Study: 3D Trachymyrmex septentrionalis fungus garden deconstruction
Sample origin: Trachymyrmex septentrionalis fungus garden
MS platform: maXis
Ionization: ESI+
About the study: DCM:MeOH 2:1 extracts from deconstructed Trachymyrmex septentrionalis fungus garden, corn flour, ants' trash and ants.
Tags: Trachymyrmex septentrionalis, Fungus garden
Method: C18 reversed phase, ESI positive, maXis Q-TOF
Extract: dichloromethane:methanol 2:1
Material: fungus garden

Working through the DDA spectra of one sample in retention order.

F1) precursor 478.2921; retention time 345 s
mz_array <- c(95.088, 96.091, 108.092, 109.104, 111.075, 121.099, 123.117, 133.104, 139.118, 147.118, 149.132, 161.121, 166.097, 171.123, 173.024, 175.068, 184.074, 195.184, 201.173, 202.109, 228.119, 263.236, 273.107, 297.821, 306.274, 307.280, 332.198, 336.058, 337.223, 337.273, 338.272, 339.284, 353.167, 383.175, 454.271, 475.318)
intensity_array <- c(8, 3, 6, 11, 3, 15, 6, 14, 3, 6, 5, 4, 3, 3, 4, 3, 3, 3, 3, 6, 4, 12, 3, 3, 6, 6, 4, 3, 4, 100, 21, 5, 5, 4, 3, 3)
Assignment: Lipid: LPE 18:2 (C23H44NO7P, [M+H]+).
Fragment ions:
- 338.272 C20H36NO3+ loss of C3H9O4P
- 337.273 C21H37O3+ loss of C2H8NO4P
- 332.198 C16H31NO4P+ loss of C7H14O3
- 263.236 C18H31O+
- 202.109 C9H16NO4+
- 149.132 C11H17+
- 147.118 C11H15+
- 123.117 C9H15+

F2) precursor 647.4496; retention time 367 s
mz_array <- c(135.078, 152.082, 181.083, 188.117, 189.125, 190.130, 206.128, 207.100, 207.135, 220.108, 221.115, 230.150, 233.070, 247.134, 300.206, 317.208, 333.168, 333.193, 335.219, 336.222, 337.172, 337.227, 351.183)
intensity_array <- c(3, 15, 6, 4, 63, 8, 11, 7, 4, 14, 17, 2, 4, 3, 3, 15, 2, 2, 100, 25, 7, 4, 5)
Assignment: The ion is C36H64NaO8+.
Fragment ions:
- 351.183 C19H27O6+
- 335.219 C18H32NaO4+
- 317.208 C18H30NaO3+
- 221.115 C11H18NaO3+
- 207.100 C10H16NaO3+
- 189.125 C11H18NaO+
- 181.083 C8H14NaO3+

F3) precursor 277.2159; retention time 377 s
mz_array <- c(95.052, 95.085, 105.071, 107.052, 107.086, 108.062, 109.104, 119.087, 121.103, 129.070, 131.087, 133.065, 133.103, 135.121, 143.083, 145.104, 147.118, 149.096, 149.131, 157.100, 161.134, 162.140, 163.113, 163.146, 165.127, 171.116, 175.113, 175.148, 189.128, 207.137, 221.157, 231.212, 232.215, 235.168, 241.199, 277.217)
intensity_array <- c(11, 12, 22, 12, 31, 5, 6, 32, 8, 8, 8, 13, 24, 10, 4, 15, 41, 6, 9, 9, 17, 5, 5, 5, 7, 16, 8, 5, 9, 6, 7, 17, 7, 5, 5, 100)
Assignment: The ion is C18H29O2+.
Fragment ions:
- 277.217 C18H29O2+ (precursor)
- 231.212 C17H27+ loss of CH2O2
- 189.128 C13H17O+ loss of C5H12O
- 175.148 C13H19+ loss of C5H10O2
- 175.113 C12H15O+ loss of C6H14O
- 165.127 C11H17O+ loss of C7H12O
- 163.113 C11H15O+ loss of C7H14O
- 161.134 C12H17+ loss of C6H12O2
- 149.096 C10H13O+ loss of C8H16O
- 147.118 C11H15+ loss of C7H14O2
- 133.065 C9H9O+ loss of C9H20O
- 131.087 C10H11+ loss of C8H18O2
- 129.070 C10H9+ loss of C8H20O2
- 121.103 C9H13+ loss of C9H16O2
- 119.087 C9H11+ loss of C9H18O2
- 107.086 C8H11+ loss of C10H18O2
- 95.085 C7H11+ loss of C11H18O2

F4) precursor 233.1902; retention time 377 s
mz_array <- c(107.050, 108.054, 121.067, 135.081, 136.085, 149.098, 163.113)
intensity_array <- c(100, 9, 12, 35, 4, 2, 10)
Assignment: The ion is C16H25O+.
Fragment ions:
- 163.113 C11H15O+ loss of C5H10
- 135.081 C9H11O+ loss of C7H14
- 107.050 C7H7O+ loss of C9H18

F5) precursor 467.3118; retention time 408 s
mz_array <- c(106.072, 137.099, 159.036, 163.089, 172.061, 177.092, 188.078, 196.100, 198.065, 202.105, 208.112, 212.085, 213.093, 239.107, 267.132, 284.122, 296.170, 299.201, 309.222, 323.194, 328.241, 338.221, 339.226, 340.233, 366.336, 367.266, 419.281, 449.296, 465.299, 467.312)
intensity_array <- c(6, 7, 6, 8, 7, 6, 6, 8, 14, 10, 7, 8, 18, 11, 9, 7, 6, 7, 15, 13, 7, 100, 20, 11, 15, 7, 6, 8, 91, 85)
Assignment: The ion is C28H44NaO4+. Another ion of the same compound would help confirm this.
Fragment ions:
- 467.312 C28H44NaO4+ (precursor)
- 367.266 C25H35O2+ loss of C3H9NaO2
- 338.221 C21H31NaO2+•
- 309.222 C22H29O+ loss of C6H15NaO3
- 299.201 C20H27O2+ loss of C8H17NaO2
- 239.107 C16H15O2+
- 213.093 C14H13O2+
- 198.065 C11H11NaO2+•
- 177.092 C11H13O2+

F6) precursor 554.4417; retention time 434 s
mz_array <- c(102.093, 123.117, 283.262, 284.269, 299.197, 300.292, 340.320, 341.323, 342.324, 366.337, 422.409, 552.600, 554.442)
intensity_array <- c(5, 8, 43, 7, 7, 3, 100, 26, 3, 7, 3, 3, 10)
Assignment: The ion is C32H60NO6+.
Fragment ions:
- 554.442 C32H60NO6+ (precursor)
- 366.337 C23H44NO2+ loss of C9H16O4
- 340.320 C21H42NO2+
- 283.262 C18H35O2+
- 123.117 C9H15+
- 102.093 C5H12NO+

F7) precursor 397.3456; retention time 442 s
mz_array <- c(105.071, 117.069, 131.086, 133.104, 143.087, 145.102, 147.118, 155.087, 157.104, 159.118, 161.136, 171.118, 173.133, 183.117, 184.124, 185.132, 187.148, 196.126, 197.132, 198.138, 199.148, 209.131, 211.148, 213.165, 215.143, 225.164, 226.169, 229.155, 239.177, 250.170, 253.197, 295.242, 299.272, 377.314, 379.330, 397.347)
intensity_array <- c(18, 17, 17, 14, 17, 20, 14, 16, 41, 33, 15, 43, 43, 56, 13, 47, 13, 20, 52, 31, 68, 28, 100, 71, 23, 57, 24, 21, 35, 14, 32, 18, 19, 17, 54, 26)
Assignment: The ion is C28H45O+.
Fragment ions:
- 397.347 C28H45O+ (precursor)
- 295.242 C22H31+ loss of C6H14O
- 253.197 C19H25+ loss of C9H20O
- 225.164 C17H21+ loss of C11H24O
- 215.143 C15H19O+ loss of C13H26
- 213.165 C16H21+ loss of C12H24O
- 211.148 C16H19+ loss of C12H26O
- 199.148 C15H19+ loss of C13H26O
- 197.132 C15H17+
- 196.126 C15H16+•
- 187.148 C14H19+
- 185.132 C14H17+
- 183.117 C14H15+
- 173.133 C13H17+
- 171.118 C13H15+
- 159.118 C12H15+
- 147.118 C11H15+
- 145.102 C11H13+
- 143.087 C11H11+
- 131.086 C10H11+
- 105.071 C8H9+

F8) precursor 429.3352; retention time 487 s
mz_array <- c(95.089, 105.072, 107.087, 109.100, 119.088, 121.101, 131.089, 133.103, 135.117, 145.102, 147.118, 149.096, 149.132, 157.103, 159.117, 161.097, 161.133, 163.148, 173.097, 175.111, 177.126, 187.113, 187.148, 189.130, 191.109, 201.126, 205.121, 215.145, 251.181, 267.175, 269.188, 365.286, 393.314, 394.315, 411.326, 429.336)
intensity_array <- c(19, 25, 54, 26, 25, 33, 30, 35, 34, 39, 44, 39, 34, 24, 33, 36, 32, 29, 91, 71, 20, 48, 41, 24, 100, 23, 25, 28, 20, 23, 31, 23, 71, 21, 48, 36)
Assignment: C28H45O3+; most likely C28H44O3 as [M+H]+. No structure assigned.
Structure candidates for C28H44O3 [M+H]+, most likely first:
- Ergosterol peroxide, CC(C)C(C)C=CC(C)C1CCC2C1(C)CCC1C23C=CC2(CC(O)CCC12C)OO3, p=0.30
- CC(C)CC=CC(C)C1CCC2C1(C)CCC1C23C=CC2(CC(C)(O)CCC12C)OO3, p=0.09
- CC(C)C(C)C=CC(C)C1CCC2(C)C1CCC1C3(C)CCC(O)CC34C=CC12OO4, p=0.04
- other, p=0.57
Fragment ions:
- 429.336 C28H45O3+ (precursor)
- 411.326 C28H43O2+ loss of H2O
- 365.286 C26H37O+ loss of C2H8O2
- 191.109 C12H15O2+
- 187.148 C14H19+
- 187.113 C13H15O+
- 175.111 C12H15O+
- 173.097 C12H13O+
- 163.148 C12H19+
- 161.133 C12H17+
- 161.097 C11H13O+
- 159.117 C12H15+
- 157.103 C12H13+
- 149.132 C11H17+
- 149.096 C10H13O+
- 147.118 C11H15+
- 145.102 C11H13+
- 135.117 C10H15+
- 121.101 C9H13+

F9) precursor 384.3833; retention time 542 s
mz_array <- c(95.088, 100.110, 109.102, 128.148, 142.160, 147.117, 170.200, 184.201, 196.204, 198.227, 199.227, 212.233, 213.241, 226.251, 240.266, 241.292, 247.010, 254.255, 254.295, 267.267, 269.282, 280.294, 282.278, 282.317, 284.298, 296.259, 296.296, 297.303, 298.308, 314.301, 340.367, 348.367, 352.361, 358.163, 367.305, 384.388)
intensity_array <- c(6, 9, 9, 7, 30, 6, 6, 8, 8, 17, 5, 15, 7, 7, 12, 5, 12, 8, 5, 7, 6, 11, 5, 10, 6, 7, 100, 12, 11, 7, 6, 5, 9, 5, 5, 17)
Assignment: The ion is C24H50NO2+.
Fragment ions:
- 384.388 C24H50NO2+ (precursor)
- 352.361 C23H46NO+ loss of CH4O
- 296.296 C19H38NO+ loss of C5H12O
- 282.317 C19H40N+ loss of C5H10O2
- 147.117 C11H15+
- 142.160 C9H20N+
- 109.102 C8H13+

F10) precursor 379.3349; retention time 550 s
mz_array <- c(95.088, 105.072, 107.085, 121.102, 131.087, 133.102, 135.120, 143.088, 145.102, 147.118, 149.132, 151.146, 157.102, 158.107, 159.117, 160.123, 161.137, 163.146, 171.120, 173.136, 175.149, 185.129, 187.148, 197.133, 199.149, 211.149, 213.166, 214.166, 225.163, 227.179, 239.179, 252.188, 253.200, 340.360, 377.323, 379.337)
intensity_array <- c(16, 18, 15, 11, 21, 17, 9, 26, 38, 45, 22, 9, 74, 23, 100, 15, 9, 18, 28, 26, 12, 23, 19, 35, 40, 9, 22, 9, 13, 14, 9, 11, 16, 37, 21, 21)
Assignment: The ion is C28H43+.
Fragment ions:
- 379.337 C28H43+ (precursor)
- 252.188 C19H24+•
- 239.179 C18H23+ loss of C10H20
- 227.179 C17H23+ loss of C11H20
- 225.163 C17H21+ loss of C11H22
- 213.166 C16H21+ loss of C12H22
- 211.149 C16H19+ loss of C12H24
- 199.149 C15H19+ loss of C13H24
- 197.133 C15H17+ loss of C13H26
- 187.148 C14H19+ loss of C14H24
- 175.149 C13H19+
- 159.117 C12H15+
- 157.102 C12H13+
- 149.132 C11H17+
- 147.118 C11H15+
- 145.102 C11H13+
- 133.102 C10H13+
- 131.087 C10H11+
- 121.102 C9H13+
- 107.085 C8H11+

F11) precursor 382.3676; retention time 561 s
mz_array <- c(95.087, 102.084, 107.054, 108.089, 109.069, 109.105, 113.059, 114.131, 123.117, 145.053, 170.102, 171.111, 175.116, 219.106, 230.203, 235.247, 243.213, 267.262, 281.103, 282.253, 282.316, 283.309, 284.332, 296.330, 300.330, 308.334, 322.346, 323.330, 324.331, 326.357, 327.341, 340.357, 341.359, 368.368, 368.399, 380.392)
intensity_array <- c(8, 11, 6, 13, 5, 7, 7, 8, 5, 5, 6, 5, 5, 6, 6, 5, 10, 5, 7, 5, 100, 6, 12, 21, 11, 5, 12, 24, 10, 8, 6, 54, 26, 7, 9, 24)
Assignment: The ion is C24H48NO2+.
Fragment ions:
- 340.357 C22H46NO+ loss of C2H2O
- 323.330 C22H43O+ loss of C2H5NO
- 308.334 C21H42N+ loss of C3H6O2
- 284.332 C19H42N+ loss of C5H6O2
- 282.316 C19H40N+ loss of C5H8O2
- 123.117 C9H15+
- 113.059 C6H9O2+

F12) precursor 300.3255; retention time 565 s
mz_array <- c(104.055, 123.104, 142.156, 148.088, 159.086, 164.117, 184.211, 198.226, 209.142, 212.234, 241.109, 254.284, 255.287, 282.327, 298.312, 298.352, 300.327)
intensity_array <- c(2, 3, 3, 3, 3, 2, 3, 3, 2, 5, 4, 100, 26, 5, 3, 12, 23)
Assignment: The ion is C19H42NO+.
Fragment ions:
- 300.327 C19H42NO+ (precursor)
- 254.284 C17H36N+ loss of C2H6O

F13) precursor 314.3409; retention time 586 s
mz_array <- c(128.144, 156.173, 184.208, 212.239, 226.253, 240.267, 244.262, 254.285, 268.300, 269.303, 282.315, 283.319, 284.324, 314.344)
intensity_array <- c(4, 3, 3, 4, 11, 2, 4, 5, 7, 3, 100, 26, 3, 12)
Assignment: C20H44NO+; most likely C20H43NO as [M+H]+. No structure assigned.
Fragment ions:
- 314.344 C20H44NO+ (precursor)
- 282.315 C19H40N+ loss of CH4O
- 268.300 C18H38N+ loss of C2H6O
- 254.285 C17H36N+ loss of C3H8O
- 226.253 C15H32N+ loss of C5H12O
- 128.144 C8H18N+ loss of C12H26O

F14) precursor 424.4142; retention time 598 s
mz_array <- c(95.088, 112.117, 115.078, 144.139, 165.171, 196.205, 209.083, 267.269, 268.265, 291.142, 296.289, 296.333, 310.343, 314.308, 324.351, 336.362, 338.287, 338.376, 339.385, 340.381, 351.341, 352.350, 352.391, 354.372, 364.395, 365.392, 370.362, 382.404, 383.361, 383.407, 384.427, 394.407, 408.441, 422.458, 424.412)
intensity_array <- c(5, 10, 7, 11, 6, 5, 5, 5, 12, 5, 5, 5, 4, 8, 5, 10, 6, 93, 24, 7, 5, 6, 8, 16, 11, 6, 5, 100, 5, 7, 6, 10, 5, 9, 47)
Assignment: The ion is C27H54NO2+.
Fragment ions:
- 424.412 C27H54NO2+ (precursor)
- 394.407 C26H52NO+ loss of CH2O
- 382.404 C25H52NO+ loss of C2H2O
- 364.395 C25H50N+ loss of C2H4O2
- 354.372 C23H48NO+ loss of C4H6O
- 336.362 C23H46N+ loss of C4H8O2
- 314.308 C19H40NO2+ loss of C8H14
- 296.333 C20H42N+ loss of C7H12O2
- 268.265 C17H34NO+ loss of C10H20O
- 267.269 C18H35O+ loss of C9H19NO
- 144.139 C8H18NO+
